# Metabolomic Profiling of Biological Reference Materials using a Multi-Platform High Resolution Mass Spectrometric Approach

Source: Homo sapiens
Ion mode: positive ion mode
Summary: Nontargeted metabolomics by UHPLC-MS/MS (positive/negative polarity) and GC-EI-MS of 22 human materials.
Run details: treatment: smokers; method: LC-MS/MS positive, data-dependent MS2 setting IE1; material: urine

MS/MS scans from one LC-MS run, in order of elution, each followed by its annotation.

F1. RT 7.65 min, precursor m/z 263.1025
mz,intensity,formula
83.0604,116,C4H7N2+ (loss of C9H8O4)
84.0444,340,C4H6NO+ (loss of C9H9NO3)
86.0963,52,
101.0710,97,C4H9N2O+ (loss of C9H6O3)
107.0492,317,C7H7O+ (loss of C6H8N2O3)
114.0550,442,C5H8NO2+ (loss of C8H7NO2)
129.0659,131,C5H9N2O2+ (loss of C8H6O2)
130.0501,60,C5H8NO3+ (loss of C8H7NO)
132.1017,66,
140.0707,100,C7H10NO2+ (loss of C6H5NO2)
152.0706,999,C8H10NO2+ (loss of C5H5NO2)
217.1182,157,
263.1020,172,C13H15N2O4+ (precursor)
Interpretation: Ion formula C13H15N2O4+; adduct and structure open.

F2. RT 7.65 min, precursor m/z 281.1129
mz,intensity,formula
84.0444,102,C4H6NO+ (loss of C9H11NO4)
101.0710,54,C4H9N2O+ (loss of C9H8O4)
107.0491,273,C7H7O+ (loss of C6H10N2O4)
129.0659,224,C5H9N2O2+ (loss of C8H8O3)
130.0499,999,C5H8NO3+ (loss of C8H9NO2)
147.0764,234,C5H11N2O3+ (loss of C8H6O2)
152.0706,174,C8H10NO2+ (loss of C5H7NO3)
Interpretation: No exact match. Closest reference: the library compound, NC(=O)CCC(NC(=O)CCc1ccccc1)C(=O)O ([M+H]+ 279.1339), shifted by +1.9793 (+O -CH2). 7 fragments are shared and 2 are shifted. Likely C13H16N2O5, observed as [M+H]+.

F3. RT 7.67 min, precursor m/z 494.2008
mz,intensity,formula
52.9099,52,
282.1486,348,C18H20NO2+
300.1591,343,C18H22NO3+ (loss of C6H10O7)
476.1912,999,C24H30NO9+ (loss of H2O)
494.2019,480,C24H32NO10+ (precursor)
Interpretation: Best ion formula, uncertain: C24H32NO10+.

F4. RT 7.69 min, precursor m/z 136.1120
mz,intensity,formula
80.0493,24,C5H6N+ (loss of C4H8)
91.0542,282,C7H7+ (loss of C2H7N)
92.0493,26,C6H6N+ (loss of C3H8)
107.0727,54,C7H9N+•
108.0443,45,
108.0805,34,C7H10N+ (loss of C2H4)
117.9595,12,
118.0650,12,
119.0160,16,
119.0490,13,
119.0603,41,
136.1121,999,C9H14N+ (precursor)
Interpretation: Ion formula C9H14N+; adduct and structure open.

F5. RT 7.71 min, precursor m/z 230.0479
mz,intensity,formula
100.0393,37,C4H6NO2+ (loss of C5H6O2S)
112.0757,105,C6H10NO+ (loss of C3H2O3S)
113.0597,45,C6H9O2+ (loss of C3H3NO2S)
115.0211,53,C5H7OS+ (loss of C4H5NO3)
126.0549,147,C6H8NO2+ (loss of C3H4O2S)
130.0863,103,C6H12NO2+ (loss of C3O2S)
150.0550,240,C8H8NO2+ (loss of CH4O2S)
166.0862,36,C9H12NO2+ (loss of O2S)
184.0427,715,C8H10NO2S+ (loss of CH2O2)
194.0812,61,
202.0531,38,C8H12NO3S+ (loss of CO)
212.0915,137,
230.0480,999,C9H12NO4S+ (precursor)
Interpretation: Ion formula C9H12NO4S+; adduct and structure open.

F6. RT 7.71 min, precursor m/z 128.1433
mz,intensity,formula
55.0546,93,C4H7+ (loss of C4H11N)
55.9346,13,
57.0451,20,
60.0446,13,
69.0700,12,C5H9+ (loss of C3H9N)
72.0444,13,
82.0651,74,
83.0855,272,C6H11+ (loss of C2H7N)
86.0965,22,C5H12N+ (loss of C3H6)
100.0757,29,
110.0602,13,
111.0443,27,
128.1434,999,C8H18N+ (precursor)
Interpretation: Ion formula C8H18N+; adduct and structure open.

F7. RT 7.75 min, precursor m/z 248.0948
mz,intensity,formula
83.0491,50,C5H7O+ (loss of C5H11NO3S)
107.0491,352,C7H7O+ (loss of C3H11NO3S)
125.0598,75,C7H9O2+ (loss of C3H9NO2S)
135.0440,233,C8H7O2+ (loss of C2H11NO2S)
143.0162,45,C6H7O2S+ (loss of C4H11NO2)
153.0547,202,C8H9O3+ (loss of C2H9NOS)
171.0651,516,C8H11O4+ (loss of C2H7NS)
202.1270,41,
231.0685,999,C10H15O4S+ (loss of NH3)
248.0938,118,C10H18NO4S+ (precursor)
Interpretation: Ion formula C10H18NO4S+; adduct and structure open.

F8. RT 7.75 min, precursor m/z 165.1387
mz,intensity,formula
82.0651,48,C5H8N+ (loss of C5H9N)
84.0808,126,C5H10N+ (loss of C5H7N)
98.0964,105,C6H12N+ (loss of C4H5N)
123.0440,75,
137.1072,49,C8H13N2+ (loss of C2H4)
148.1120,999,C10H14N+ (loss of NH3)
163.1229,167,
165.1386,546,C10H17N2+ (precursor)
Interpretation: C10H17N2+; most likely C10H16N2 as [M+H]+. No structure assigned.
Candidates for C10H16N2 [M+H]+, with the chance of each: 2-(1-methylpyrrol-2-yl)piperidine, Cn1cccc1C1CCCCN1: 0.07; 6-(pyrrolidin-2-ylidenemethyl)-2,3,4,5-tetrahydropyridine, C(=C1CCCN1)C1=NCCCC1: 0.04; something else: 0.89

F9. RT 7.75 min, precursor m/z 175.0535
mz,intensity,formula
102.0372,176,C4H8NS+ (loss of C2H3NO2)
112.0215,96,C5H6NS+ (loss of CH5NO2)
129.0480,225,C5H9N2S+ (loss of CH2O2)
158.0270,999,C6H8NO2S+ (loss of NH3)
175.0536,154,C6H11N2O2S+ (precursor)
Interpretation: Ion formula C6H11N2O2S+; adduct and structure open. Class: Carboxylic acids and derivatives. Possibly formed in the source.

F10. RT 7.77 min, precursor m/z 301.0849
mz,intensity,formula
125.0709,66,C6H9N2O+ (loss of C6H8O4S)
164.0164,86,C8H6NOS+ (loss of C4H11NO4)
170.0269,503,C7H8NO2S+ (loss of C5H9NO3)
196.0427,104,C9H10NO2S+ (loss of C3H7NO3)
206.0265,41,C10H8NO2S+ (loss of C2H9NO3)
212.0374,999,C9H10NO3S+ (loss of C3H7NO2)
238.0528,253,C11H12NO3S+ (loss of CH5NO2)
283.0740,106,C12H15N2O4S+ (loss of H2O)
284.0583,103,C12H14NO5S+ (loss of NH3)
301.0855,88,C12H17N2O5S+ (precursor)
Interpretation: C12H17N2O5S+; most likely C12H16N2O5S as [M+H]+. No structure assigned.

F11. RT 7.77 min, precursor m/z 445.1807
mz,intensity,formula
189.1018,17,C11H13N2O+
269.1307,17,
323.1599,267,C16H23N2O5+ (loss of C3H6O5)
351.1550,22,C17H23N2O6+ (loss of C2H6O4)
352.1621,16,
353.1695,55,C17H25N2O6+ (loss of C2H4O4)
427.1710,288,C19H27N2O9+ (loss of H2O)
445.1814,999,C19H29N2O10+ (precursor)
Interpretation: Level 4: C19H28N2O10 | [M+H]+.

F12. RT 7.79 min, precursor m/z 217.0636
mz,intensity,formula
86.0965,184,C5H12N+ (loss of C3HNO3S)
95.0491,118,C6H7O+ (loss of C2H6N2O2S)
98.0601,430,C5H8NO+ (loss of C3H5NO2S)
99.0631,270,
107.0491,269,C7H7O+ (loss of CH6N2O2S)
114.0375,262,C5H8NS+ (loss of C3H5NO3)
116.0163,237,C4H6NOS+ (loss of C4H7NO2)
125.0593,161,C7H9O2+ (loss of CH4N2OS)
128.1068,138,
129.0479,419,C5H9N2S+ (loss of C3H4O3)
135.0439,249,C8H7O2+ (loss of H6N2OS)
144.0113,204,C5H6NO2S+ (loss of C3H7NO)
153.0546,177,C8H9O3+ (loss of H4N2S)
155.0157,123,C7H7O2S+ (loss of CH6N2O)
158.0271,786,C6H8NO2S+ (loss of C2H5NO)
162.0216,190,C5H8NO3S+ (loss of C3H5N)
169.0604,443,C7H9N2O3+ (loss of CH4S)
171.0645,181,
175.0534,999,C6H11N2O2S+ (loss of C2H2O)
199.0539,934,C8H11N2O2S+ (loss of H2O)
199.1136,116,
217.0674,723,
Interpretation: C8H13N2O3S+; most likely C8H12N2O3S as [M+H]+. No structure assigned.
Candidates for C8H12N2O3S [M+H]+, with the chance of each: N-Acetyl-S-(2-cyanoethyl)-cysteine, CC(=O)NC(CSCCC#N)C(=O)O: 0.14; CC(=O)NC(CCCN=C=S)C(=O)O (in silico): 0.05; something else: 0.81

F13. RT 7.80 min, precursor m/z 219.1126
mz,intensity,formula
94.0651,155,C6H8N+ (loss of C6H7NO2)
158.0964,354,C11H12N+ (loss of CH3NO2)
160.0995,42,
173.1075,64,C11H13N2+ (loss of CH2O2)
175.1230,999,C11H15N2+ (loss of CO2)
219.1127,344,C12H15N2O2+ (precursor)
Interpretation: Ion formula C12H15N2O2+; adduct and structure open.

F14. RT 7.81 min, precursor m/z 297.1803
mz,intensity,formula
100.0757,999,C5H10NO+ (loss of C10H15NO3)
121.0286,83,C7H5O2+ (loss of C8H20N2O2)
134.0961,64,C9H12N+ (loss of C6H13NO4)
168.0844,97,
169.1335,857,C9H17N2O+ (loss of C6H8O3)
280.1542,45,C15H22NO4+ (loss of NH3)
297.1797,775,C15H25N2O4+ (precursor)
Interpretation: Best ion formula, uncertain: C15H25N2O4+.

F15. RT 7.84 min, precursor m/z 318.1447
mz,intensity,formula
86.0964,129,C5H12N+
110.0713,133,C5H8N3+
121.0648,338,C8H9O+ (loss of C8H11N3O3)
152.0818,136,C7H10N3O+ (loss of C9H10O3)
156.0768,94,C6H10N3O2+ (loss of C10H10O2)
180.0768,92,C8H10N3O2+ (loss of C8H10O2)
198.0873,999,C8H12N3O3+ (loss of C8H8O)
201.1233,386,
229.1183,70,C10H17N2O4+ (loss of C6H3N)
Interpretation: C16H20N3O4+; most likely C16H19N3O4 as [M+H]+. No structure assigned.

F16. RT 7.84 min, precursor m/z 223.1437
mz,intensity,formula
59.0495,68,C3H7O+ (loss of C9H12N2O)
94.0651,52,C6H8N+ (loss of C6H11NO2)
98.0601,45,C5H8NO+ (loss of C7H11NO)
116.0706,179,C5H10NO2+ (loss of C7H9N)
119.0491,122,C8H7O+ (loss of C4H12N2O)
120.0808,174,C8H10N+ (loss of C4H9NO2)
123.0440,999,C7H7O2+ (loss of C5H12N2)
142.0866,47,C7H12NO2+ (loss of C5H7N)
147.0441,135,
159.0804,198,C11H11O+ (loss of CH8N2O)
163.0755,72,C10H11O2+ (loss of C2H8N2)
165.0547,367,
177.0909,84,C11H13O2+ (loss of CH6N2)
180.1022,140,C10H14NO2+ (loss of C2H5N)
205.0851,96,
206.1178,73,C12H16NO2+ (loss of NH3)
223.1440,395,C12H19N2O2+ (precursor)
Interpretation: Ion formula C12H19N2O2+; adduct and structure open.

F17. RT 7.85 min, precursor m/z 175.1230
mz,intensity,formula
94.0651,41,C6H8N+ (loss of C5H7N)
148.1120,249,C10H14N+ (loss of HCN)
158.0964,77,C11H12N+ (loss of NH3)
175.1229,999,C11H15N2+ (precursor)
Interpretation: Ion formula C11H15N2+; adduct and structure open. Possibly formed in the source. Co-elutes with F13, which gives this ion as a fragment: possibly formed in the source.

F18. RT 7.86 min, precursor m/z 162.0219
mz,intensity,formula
55.0546,36,C4H7+ (loss of CHNO3S)
68.0495,71,C4H6N+ (loss of CH2O3S)
74.0059,157,C2H4NS+ (loss of C3H4O3)
74.0237,205,C2H4NO2+ (loss of C3H4OS)
74.9899,48,C2H3OS+ (loss of C3H5NO2)
92.0164,81,C2H6NOS+ (loss of C3H2O2)
102.0630,37,
102.9848,35,C3H3O2S+ (loss of C2H5NO)
116.0164,825,C4H6NOS+ (loss of CH2O2)
120.0113,164,C3H6NO2S+ (loss of C2H2O)
120.9953,522,C3H5O3S+ (loss of C2H3N)
121.0283,34,
134.0600,339,
144.0446,41,
162.0219,999,C5H8NO3S+ (precursor)
Interpretation: Ion formula C5H8NO3S+; adduct and structure open. Class: Carboxylic acids and derivatives.

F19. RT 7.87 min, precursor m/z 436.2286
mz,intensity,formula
60.0447,86,C2H6NO+
74.0600,208,C3H8NO+
84.0444,160,C4H6NO+
126.0549,999,C6H8NO2+
127.0389,44,C6H7O3+
132.1015,68,C6H14NO2+
138.0551,281,C7H8NO2+
144.0657,285,C6H10NO3+
168.0653,146,C8H10NO3+
186.0761,522,C8H12NO4+
187.1438,83,C9H19N2O2+
204.0867,670,C8H14NO5+
215.1386,77,C10H19N2O3+
233.1494,965,C10H21N2O4+
260.0928,46,
260.1268,92,
Interpretation: C18H34N3O9+; most likely C18H33N3O9 as [M+H]+. No structure assigned.
Candidates for C18H33N3O9 [M+H]+, with the chance of each: CC(=O)NC1C(OC(C)C(N)C(=O)NC(CC(C)C)C(=O)O)OC(CO)C(O)C1O (in silico): 0.10; CCC(C)C(NC(=O)C(N)C(C)OC1OC(CO)C(O)C(O)C1NC(C)=O)C(=O)O (in silico): 0.06; something else: 0.84

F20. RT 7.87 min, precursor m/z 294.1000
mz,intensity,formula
81.0700,45,C6H9+
109.0645,79,C7H9O+ (loss of C4H11NO5S)
127.0757,70,C7H11O2+ (loss of C4H9NO4S)
137.0597,999,C8H9O2+ (loss of C3H11NO4S)
145.0318,110,C6H9O2S+ (loss of C5H11NO4)
155.0703,630,C8H11O3+ (loss of C3H9NO3S)
173.0809,722,C8H13O4+ (loss of C3H7NO2S)
187.0422,54,C8H11O3S+ (loss of C3H9NO3)
212.0742,62,C10H14NO2S+ (loss of CH6O4)
216.0691,45,C9H14NO3S+ (loss of C2H6O3)
230.0850,136,C10H16NO3S+ (loss of CH2O2 + H2O)
248.0950,155,C10H18NO4S+ (loss of CH2O2)
258.0793,224,C11H16NO4S+ (loss of 2 H2O)
276.0900,51,C11H18NO5S+ (loss of H2O)
277.0740,617,C11H17O6S+ (loss of NH3)
294.1002,390,C11H20NO6S+ (precursor)
Interpretation: C11H20NO6S+; most likely C11H19NO6S as [M+H]+. No structure assigned.
Candidates for C11H19NO6S [M+H]+, with the chance of each: NC(CSC(CCCCC(=O)O)CC(=O)O)C(=O)O (in silico): 0.13; something else: 0.87
